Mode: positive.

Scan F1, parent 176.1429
- 121.0888[5] (C8H11N+•)
- 134.0971[8]
- 146.0962[18] (C10H12N+)
- 160.1111[12] (C11H14N+)
- 161.1183[6] (C11H15N+•)
- 174.1270[7]
- 176.1433[100] (precursor)
The ion is C12H18N+. Retention 122 s.

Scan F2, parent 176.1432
- 121.0883[5] (C8H11N+•)
- 134.0960[9] (C9H12N+)
- 146.0962[14] (C10H12N+)
- 160.1117[10] (C11H14N+)
- 161.1185[5] (C11H15N+•)
- 174.1274[8]
- 176.1432[100] (precursor)
The ion is C12H18N+. Retention 124 s.

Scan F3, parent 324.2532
- 81.0703[3] (C6H9+)
- 95.0854[3] (C7H11+)
- 109.1018[3]
- 110.0604[2] (C6H8NO+)
- 126.0549[7] (C6H8NO2+)
- 128.0705[6] (C6H10NO2+)
- 140.0706[17] (C7H10NO2+)
- 152.0704[4] (C8H10NO2+)
- 154.0500[3] (C7H8NO3+)
- 166.0865[11] (C9H12NO2+)
- 322.2368[6]
- 324.2531[100] (precursor)
C19H34NO3+; most likely C19H33NO3 as [M+H]+. No structure assigned. Likely class: Pyrrolidines. Retention 126 s.
Possible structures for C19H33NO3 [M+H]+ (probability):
Melophlin O, CCC(C)CCCCCCCCC(O)=C1C(=O)C(C)N(C)C1=O: 0.15
Melophlin N, CC(C)CCCCCCCCCC(O)=C1C(=O)C(C)N(C)C1=O: 0.12
Melophlin C, CCCCCCCC(C)CCCC(O)=C1C(=O)C(C)N(C)C1=O: 0.09
melophlin B, CCCCCCCCC(C)CCC(O)=C1C(=O)C(C)N(C)C1=O: 0.06
none of these: 0.58

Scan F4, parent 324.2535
- 81.0702[3] (C6H9+)
- 95.0858[5] (C7H11+)
- 109.1013[4] (C8H13+)
- 110.0602[3] (C6H8NO+)
- 126.0548[6] (C6H8NO2+)
- 128.0704[7] (C6H10NO2+)
- 140.0703[15] (C7H10NO2+)
- 152.0707[4] (C8H10NO2+)
- 154.0498[3] (C7H8NO3+)
- 166.0861[12] (C9H12NO2+)
- 172.0596[2]
- 322.2369[5]
- 324.2529[100] (precursor)
C19H34NO3+; most likely C19H33NO3 as [M+H]+. No structure assigned. Likely class: Pyrrolidines. Retention 156 s.
Possible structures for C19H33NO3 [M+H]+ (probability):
Melophlin O, CCC(C)CCCCCCCCC(O)=C1C(=O)C(C)N(C)C1=O: 0.15
Melophlin N, CC(C)CCCCCCCCCC(O)=C1C(=O)C(C)N(C)C1=O: 0.12
Melophlin C, CCCCCCCC(C)CCCC(O)=C1C(=O)C(C)N(C)C1=O: 0.09
melophlin B, CCCCCCCCC(C)CCC(O)=C1C(=O)C(C)N(C)C1=O: 0.06
none of these: 0.58

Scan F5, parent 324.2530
- 70.0651[3] (C4H8N+)
- 84.0807[3] (C5H10N+)
- 86.0964[5] (C5H12N+)
- 95.0851[4] (C7H11+)
- 126.0545[4] (C6H8NO2+)
- 128.0702[6] (C6H10NO2+)
- 129.1021[6]
- 140.0701[12] (C7H10NO2+)
- 154.0491[4] (C7H8NO3+)
- 166.0860[15] (C9H12NO2+)
- 321.6946[4]
- 322.2366[7]
- 324.2524[100] (precursor)
C19H34NO3+; most likely C19H33NO3 as [M+H]+. No structure assigned. Retention 259 s.
Possible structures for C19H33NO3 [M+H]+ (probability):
Melophlin O, CCC(C)CCCCCCCCC(O)=C1C(=O)C(C)N(C)C1=O: 0.15
Melophlin C, CCCCCCCC(C)CCCC(O)=C1C(=O)C(C)N(C)C1=O: 0.15
Melophlin N, CC(C)CCCCCCCCCC(O)=C1C(=O)C(C)N(C)C1=O: 0.10
melophlin B, CCCCCCCCC(C)CCC(O)=C1C(=O)C(C)N(C)C1=O: 0.09
none of these: 0.51

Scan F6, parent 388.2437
- 70.0649[5] (C4H8N+)
- 72.0810[5] (C4H10N+)
- 84.0440[10] (C4H6NO+)
- 84.0808[6] (C5H10N+)
- 86.0965[100] (C5H12N+)
- 87.0997[6]
- 102.0548[7] (C4H8NO2+)
- 116.0705[5] (C5H10NO2+)
- 129.1020[9] (C6H13N2O+)
- 144.0653[19] (C6H10NO3+)
- 162.0756[67] (C6H12NO4+)
- 163.0793[6]
- 199.1802[54] (C11H23N2O+)
- 200.1834[6]
- 227.1750[60] (C12H23N2O2+)
- 228.1775[9]
- 275.1599[19] (C12H23N2O5+)
- 388.2447[16] (precursor)
C18H34N3O6+; most likely C18H33N3O6 as [M+H]+. No structure assigned. Retention 287 s.

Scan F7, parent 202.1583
- 120.0806[3] (C8H10N+)
- 146.0953[7] (C10H12N+)
- 147.1031[5] (C10H13N+•)
- 148.1119[4] (C10H14N+)
- 149.1198[5] (C10H15N+•)
- 160.1113[7] (C11H14N+)
- 162.1258[3]
- 172.1112[8] (C12H14N+)
- 174.1272[8] (C12H16N+)
- 186.1275[9] (C13H16N+)
- 187.1252[7]
- 188.1326[4]
- 200.1426[5]
- 202.1586[100] (precursor)
The ion is C14H20N+. Retention 289 s.

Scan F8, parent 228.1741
- 91.0536[7] (C7H7+)
- 117.0701[6] (C9H9+)
- 226.1317[6]
- 226.1567[5]
- 228.1732[100] (precursor)
The ion is C16H22N+. Retention 303 s.

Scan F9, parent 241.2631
- 184.2047[7] (C12H26N+)
- 196.2048[20] (C13H26N+)
- 197.2085[3]
- 224.2357[17] (C15H30N+)
- 225.2390[3]
- 241.2621[100] (precursor)
C15H33N2+; most likely C15H32N2 as [M+H]+. No structure assigned. Retention 304 s.
Possible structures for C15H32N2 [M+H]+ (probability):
3-(azacyclotridec-1-yl)propan-1-amine, NCCCN1CCCCCCCCCCCC1: 0.15
C=CCCCCCCCCCCNCCCN (in silico): 0.09
none of these: 0.76

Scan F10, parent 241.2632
- 84.0806[1] (C5H10N+)
- 184.2056[6] (C12H26N+)
- 196.2053[20] (C13H26N+)
- 197.2088[3]
- 224.2369[15] (C15H30N+)
- 225.2398[3]
- 241.2628[100] (precursor)
C15H33N2+; most likely C15H32N2 as [M+H]+. No structure assigned. Retention 306 s.
Possible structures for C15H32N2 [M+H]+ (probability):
3-(azacyclotridec-1-yl)propan-1-amine, NCCCN1CCCCCCCCCCCC1: 0.15
C=CCCCCCCCCCCNCCCN (in silico): 0.09
none of these: 0.76

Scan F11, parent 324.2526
- 81.0696[5] (C6H9+)
- 86.0965[3] (C5H12N+)
- 95.0857[5] (C7H11+)
- 109.1009[4] (C8H13+)
- 126.0546[4] (C6H8NO2+)
- 128.0702[4] (C6H10NO2+)
- 140.0698[18] (C7H10NO2+)
- 154.0499[4] (C7H8NO3+)
- 166.0856[10] (C9H12NO2+)
- 322.2376[6]
- 324.2528[100] (precursor)
C19H34NO3+; most likely C19H33NO3 as [M+H]+. No structure assigned. Likely class: Pyrrolidines. Retention 323 s.
Possible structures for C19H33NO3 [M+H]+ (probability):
Melophlin O, CCC(C)CCCCCCCCC(O)=C1C(=O)C(C)N(C)C1=O: 0.15
Melophlin N, CC(C)CCCCCCCCCC(O)=C1C(=O)C(C)N(C)C1=O: 0.12
Melophlin C, CCCCCCCC(C)CCCC(O)=C1C(=O)C(C)N(C)C1=O: 0.09
melophlin B, CCCCCCCCC(C)CCC(O)=C1C(=O)C(C)N(C)C1=O: 0.06
none of these: 0.58

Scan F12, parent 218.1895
- 134.0964[3] (C9H12N+)
- 135.1035[31] (C9H13N+•)
- 136.1096[6]
- 148.1109[4] (C10H14N+)
- 160.1111[2] (C11H14N+)
- 162.1274[8] (C11H16N+)
- 174.1266[5] (C12H16N+)
- 186.1269[2]
- 188.1426[2] (C13H18N+)
- 189.1480[1]
- 216.1739[20]
- 218.1896[100] (precursor)
C15H24N+; most likely C15H23N as [M+H]+. No structure assigned. Retention 342 s.

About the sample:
Species: Discodermia (sponge)
This injection: setting: Solomon Islands; method: C18 reversed phase, positive ESI, Bruker ImpactII Qq-TOF; material: frozen sponge tissue; extract: dichloromethane-methanol (1:1)
Title: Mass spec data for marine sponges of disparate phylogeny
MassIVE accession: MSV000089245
